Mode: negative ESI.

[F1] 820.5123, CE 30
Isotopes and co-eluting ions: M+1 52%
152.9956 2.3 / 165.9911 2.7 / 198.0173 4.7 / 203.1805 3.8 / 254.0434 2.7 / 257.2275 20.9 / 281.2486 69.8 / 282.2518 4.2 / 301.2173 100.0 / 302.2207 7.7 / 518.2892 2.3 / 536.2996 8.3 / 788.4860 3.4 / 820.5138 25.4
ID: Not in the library, but it fragments like PE 38:6 offset by +58.0055 = +C2H2O2. Ion C45H75NO10P-, neutral C45H76NO10P. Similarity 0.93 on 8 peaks. RT 8.1 min.
Fragment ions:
- m/z 198.0173 C4H9NO6P-
- m/z 203.1805 C15H23-
- m/z 254.0434 C7H13NO7P-
- m/z 257.2275 C19H29-
- m/z 281.2486 C18H33O2-
- m/z 301.2173 C20H29O2-
- m/z 518.2892 C25H45NO8P-
- m/z 536.2996 C25H47NO9P-
- m/z 820.5138 C45H75NO10P- precursor

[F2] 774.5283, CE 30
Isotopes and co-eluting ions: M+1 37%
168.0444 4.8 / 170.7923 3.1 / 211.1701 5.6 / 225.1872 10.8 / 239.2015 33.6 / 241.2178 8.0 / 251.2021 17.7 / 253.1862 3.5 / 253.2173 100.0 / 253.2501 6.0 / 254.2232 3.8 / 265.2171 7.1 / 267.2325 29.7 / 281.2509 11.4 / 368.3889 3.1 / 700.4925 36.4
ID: Level 3: PC 15:1_16:1 | C39H74NO8P | [M+CH3COO]-. RT 8.1 min.
Fragment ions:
- m/z 211.1701 C13H23O2-
- m/z 239.2015 C15H27O2-
- m/z 241.2178 C15H29O2-
- m/z 251.2021 C16H27O2-
- m/z 253.2173 C16H29O2-
- m/z 265.2171 C17H29O2-
- m/z 267.2325 C17H31O2-
- m/z 700.4925 C38H71NO8P- loss of C3H6O2

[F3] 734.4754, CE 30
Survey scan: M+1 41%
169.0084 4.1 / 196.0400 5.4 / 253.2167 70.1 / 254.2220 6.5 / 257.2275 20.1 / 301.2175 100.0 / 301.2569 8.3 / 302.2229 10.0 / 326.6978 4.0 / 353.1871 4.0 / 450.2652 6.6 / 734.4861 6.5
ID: C41H69NO8P-; most likely C41H70NO8P as [M-H]-. No structure assigned. RT 8.1 min.
Fragment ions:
- m/z 253.2167 C16H29O2-
- m/z 257.2275 C19H29-
- m/z 301.2175 C20H29O2-

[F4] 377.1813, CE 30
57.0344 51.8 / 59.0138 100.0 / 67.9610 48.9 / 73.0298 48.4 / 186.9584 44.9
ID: Ion formula C17H29O9-; adduct and structure open. RT 8.3 min.
Fragment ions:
- m/z 57.0344 C3H5O-
- m/z 59.0138 C2H3O2-
- m/z 73.0298 C3H5O2-

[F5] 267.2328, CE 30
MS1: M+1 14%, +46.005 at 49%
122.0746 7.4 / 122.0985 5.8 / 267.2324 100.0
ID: Ion formula C17H31O2-; adduct and structure open. May be an in-source fragment. RT 8.4 min.
Fragment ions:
- m/z 122.0746 C8H10O-•
- m/z 267.2324 C17H31O2- precursor

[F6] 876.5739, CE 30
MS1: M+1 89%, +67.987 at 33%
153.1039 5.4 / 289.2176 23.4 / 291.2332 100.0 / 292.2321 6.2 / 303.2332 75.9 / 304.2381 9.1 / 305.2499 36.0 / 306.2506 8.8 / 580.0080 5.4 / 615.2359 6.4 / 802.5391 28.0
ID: [M+CH3COO]- of PC 19:3_20:4, C47H80NO8P (rule-based lipid annotation). RT 8.4 min.
Fragment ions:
- m/z 289.2176 C19H29O2-
- m/z 291.2332 C19H31O2-
- m/z 303.2332 C20H31O2-
- m/z 802.5391 C46H77NO8P- loss of C3H6O2

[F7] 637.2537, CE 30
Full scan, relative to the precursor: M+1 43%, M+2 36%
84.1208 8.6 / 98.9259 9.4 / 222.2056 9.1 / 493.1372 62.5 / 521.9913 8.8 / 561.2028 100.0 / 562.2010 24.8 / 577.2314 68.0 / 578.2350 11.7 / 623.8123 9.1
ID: Formula only (level 4): ion C27H35F2N8O8-; adduct uncertain. RT 8.4 min.
Fragment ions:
- m/z 222.2056 C7H24N7O-
- m/z 493.1372 C19H20FN7O8-•
- m/z 561.2028 C24H27F2N8O6- loss of C3H8O2
- m/z 577.2314 C25H32FN7O8-•

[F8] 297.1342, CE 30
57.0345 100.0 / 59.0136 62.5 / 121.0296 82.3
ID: Ion formula C15H21O6-; adduct and structure open. RT 8.4 min.
Fragment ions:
- m/z 57.0345 C3H5O-
- m/z 59.0136 C2H3O2-
- m/z 121.0296 C7H5O2-

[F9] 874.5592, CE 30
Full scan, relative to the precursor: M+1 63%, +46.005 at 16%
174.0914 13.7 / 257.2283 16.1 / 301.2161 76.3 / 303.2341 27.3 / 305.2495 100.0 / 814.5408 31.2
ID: Fragments are those of a phosphatidylcholine. Mass fits PC 40:8, C48H80NO8P, as [M+HCOO]-. RT 8.5 min.
Fragment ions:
- m/z 257.2283 C19H29-
- m/z 305.2495 C20H33O2-
- m/z 814.5408 C47H77NO8P- loss of C2H4O2

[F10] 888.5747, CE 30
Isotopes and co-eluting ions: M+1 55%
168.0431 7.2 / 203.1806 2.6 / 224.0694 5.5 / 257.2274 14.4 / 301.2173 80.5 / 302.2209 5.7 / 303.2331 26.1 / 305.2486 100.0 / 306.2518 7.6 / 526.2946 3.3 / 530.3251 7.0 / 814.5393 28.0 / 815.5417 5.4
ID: Fragments are those of a phosphatidylcholine. Mass fits PC 20:3_20:5, C48H80NO8P, as [M+CH3COO]-. RT 8.5 min.
Fragment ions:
- m/z 168.0431 C4H11NO4P-
- m/z 224.0694 C7H15NO5P-
- m/z 257.2274 C19H29-
- m/z 301.2173 C20H29O2-
- m/z 303.2331 C20H31O2-
- m/z 305.2486 C20H33O2-
- m/z 530.3251 C27H49NO7P-
- m/z 814.5393 C47H77NO8P- loss of C3H6O2

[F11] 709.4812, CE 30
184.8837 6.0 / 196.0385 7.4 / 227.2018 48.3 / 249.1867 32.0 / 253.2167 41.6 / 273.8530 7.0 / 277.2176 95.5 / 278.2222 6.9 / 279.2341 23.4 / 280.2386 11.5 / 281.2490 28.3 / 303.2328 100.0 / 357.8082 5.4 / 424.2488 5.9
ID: C40H70O8P-; most likely C40H71O8P as [M-H]-. No structure assigned. Likely class: Glycerophospholipids. RT 8.7 min.
Fragment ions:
- m/z 227.2018 C14H27O2-
- m/z 249.1867 C16H25O2-
- m/z 253.2167 C16H29O2-
- m/z 277.2176 C18H29O2-
- m/z 281.2490 C18H33O2-
- m/z 303.2328 C20H31O2-
Ranked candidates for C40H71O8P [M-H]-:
- CCC=CCC=CCC=CCCCCCCCC(=O)OC(COC(=O)CCCCCCCC=CCCCCCCCC)COP(=O)(O)OC (10%)
- CCC=CCC=CCC=CCCCCCCCC(=O)OC(COC(=O)CCCCCCCC=CCCCCCCC)COP(=O)(O)OCC (3%)
- not listed (87%)

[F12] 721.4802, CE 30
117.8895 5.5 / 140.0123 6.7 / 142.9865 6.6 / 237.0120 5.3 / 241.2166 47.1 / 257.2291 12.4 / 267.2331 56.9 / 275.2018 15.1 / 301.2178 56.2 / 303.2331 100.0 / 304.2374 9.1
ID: C41H70O8P-; most likely C41H71O8P as [M-H]-. No structure assigned. RT 8.7 min.
Fragment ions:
- m/z 241.2166 C15H29O2-
- m/z 267.2331 C17H31O2-
- m/z 275.2018 C18H27O2-
- m/z 301.2178 C20H29O2-
- m/z 303.2331 C20H31O2-
Ranked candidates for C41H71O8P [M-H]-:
- CCC=CCC=CCC=CCC=CCCCCCCC(=O)OC(COC(=O)CCCCCCCC=CCCCCCCC)COP(=O)(O)OC (46%)
- CCC=CCC=CCC=CCC=CCCCCC(=O)OC(COC(=O)CCCCCCCC=CCCCCCCCC)COP(=O)(O)OCC (3%)
- not listed (51%)

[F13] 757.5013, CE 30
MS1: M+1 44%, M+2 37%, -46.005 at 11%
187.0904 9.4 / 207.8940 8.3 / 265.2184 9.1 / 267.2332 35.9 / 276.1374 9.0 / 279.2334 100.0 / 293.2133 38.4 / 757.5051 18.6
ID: Ion formula C41H74O10P-; adduct and structure open. Likely class: Glycerophospholipids. RT 8.7 min.
Fragment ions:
- m/z 267.2332 C17H31O2-
- m/z 279.2334 C18H31O2-
- m/z 757.5051 C41H74O10P- precursor

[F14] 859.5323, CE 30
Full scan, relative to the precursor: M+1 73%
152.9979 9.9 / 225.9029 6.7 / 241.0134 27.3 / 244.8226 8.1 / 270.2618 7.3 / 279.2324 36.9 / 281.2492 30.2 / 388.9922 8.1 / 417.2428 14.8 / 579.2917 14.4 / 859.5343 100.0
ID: C45H80O13P-; most likely C45H81O13P as [M-H]-. No structure assigned. Likely class: Glycerophospholipids. RT 8.8 min.
Fragment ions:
- m/z 279.2324 C18H31O2-
- m/z 281.2492 C18H33O2-
- m/z 417.2428 C28H33O3-
- m/z 859.5343 C45H80O13P- precursor

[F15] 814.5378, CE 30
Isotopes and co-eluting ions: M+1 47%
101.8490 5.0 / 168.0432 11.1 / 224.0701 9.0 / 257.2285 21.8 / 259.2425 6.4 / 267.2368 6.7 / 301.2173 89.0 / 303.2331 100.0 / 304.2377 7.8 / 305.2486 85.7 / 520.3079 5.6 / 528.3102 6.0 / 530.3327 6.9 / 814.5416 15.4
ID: C47H77NO8P-; most likely C47H78NO8P as [M-H]-. No structure assigned. Likely class: Glycerophospholipids. RT 8.9 min.
Fragment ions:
- m/z 168.0432 C4H11NO4P-
- m/z 224.0701 C7H15NO5P-
- m/z 257.2285 C19H29-
- m/z 259.2425 C19H31-
- m/z 301.2173 C20H29O2-
- m/z 303.2331 C20H31O2-
- m/z 305.2486 C20H33O2-
- m/z 520.3079 C32H42NO5-
- m/z 528.3102 C27H47NO7P-
- m/z 814.5416 C47H77NO8P- precursor
Ranked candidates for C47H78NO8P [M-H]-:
- CCC=CCC=CCC=CCC=CCC=CCCCC(=O)OC(COC(=O)CCCCCCC=CCC=CCC=CCCCCC)COP(=O)(O)OCCN(C)C (44%)
- not listed (56%)

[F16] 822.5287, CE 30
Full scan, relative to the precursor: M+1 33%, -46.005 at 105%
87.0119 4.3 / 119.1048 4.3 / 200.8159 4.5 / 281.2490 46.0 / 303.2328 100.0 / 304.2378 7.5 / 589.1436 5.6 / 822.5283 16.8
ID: Ion formula C45H77NO10P-; adduct and structure open. Likely class: Glycerophospholipids. RT 8.9 min.
Fragment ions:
- m/z 281.2490 C18H33O2-
- m/z 303.2328 C20H31O2-
- m/z 822.5283 C45H77NO10P- precursor

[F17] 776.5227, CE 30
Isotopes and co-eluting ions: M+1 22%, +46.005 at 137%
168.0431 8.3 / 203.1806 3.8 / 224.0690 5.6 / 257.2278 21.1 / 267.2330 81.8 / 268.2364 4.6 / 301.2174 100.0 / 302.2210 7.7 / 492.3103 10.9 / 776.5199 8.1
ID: C44H75NO8P-; most likely C44H76NO8P as [M-H]-. No structure assigned. Likely class: Glycerophospholipids. RT 8.9 min.
Fragment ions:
- m/z 168.0431 C4H11NO4P-
- m/z 224.0690 C7H15NO5P-
- m/z 257.2278 C19H29-
- m/z 267.2330 C17H31O2-
- m/z 301.2174 C20H29O2-
- m/z 492.3103 C24H47NO7P-
- m/z 776.5199 C44H75NO8P- precursor
Ranked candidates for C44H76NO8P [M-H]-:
- CCC=CCC=CCC=CCC=CCC=CCCCC(=O)OC(COC(=O)CCCCCCCC=CCCCCCCC)COP(=O)(O)OCCN(C)C (in silico) (13%)
- CCC=CCC=CCC=CCC=CCC=CCCCC(=O)OCC(COP(=O)(O)OCCN(C)C)OC(=O)CCCCCCCC=CCCCCCCC (in silico) (3%)
- not listed (84%)

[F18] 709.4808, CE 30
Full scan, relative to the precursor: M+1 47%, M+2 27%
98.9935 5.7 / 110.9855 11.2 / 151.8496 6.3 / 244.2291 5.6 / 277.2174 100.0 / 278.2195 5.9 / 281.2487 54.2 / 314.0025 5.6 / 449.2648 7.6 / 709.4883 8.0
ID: C40H70O8P-; most likely C40H71O8P as [M-H]-. No structure assigned. RT 9.0 min.
Fragment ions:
- m/z 110.9855 CH4O4P-
- m/z 277.2174 C18H29O2-
- m/z 281.2487 C18H33O2-
- m/z 709.4883 C40H70O8P- precursor
Ranked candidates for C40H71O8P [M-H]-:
- CCC=CCC=CCC=CCCCCCCCC(=O)OC(COC(=O)CCCCCCCC=CCCCCCCCC)COP(=O)(O)OC (48%)
- not listed (52%)

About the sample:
MS platform: Thermo Orbitrap ID-X Tribrid
Study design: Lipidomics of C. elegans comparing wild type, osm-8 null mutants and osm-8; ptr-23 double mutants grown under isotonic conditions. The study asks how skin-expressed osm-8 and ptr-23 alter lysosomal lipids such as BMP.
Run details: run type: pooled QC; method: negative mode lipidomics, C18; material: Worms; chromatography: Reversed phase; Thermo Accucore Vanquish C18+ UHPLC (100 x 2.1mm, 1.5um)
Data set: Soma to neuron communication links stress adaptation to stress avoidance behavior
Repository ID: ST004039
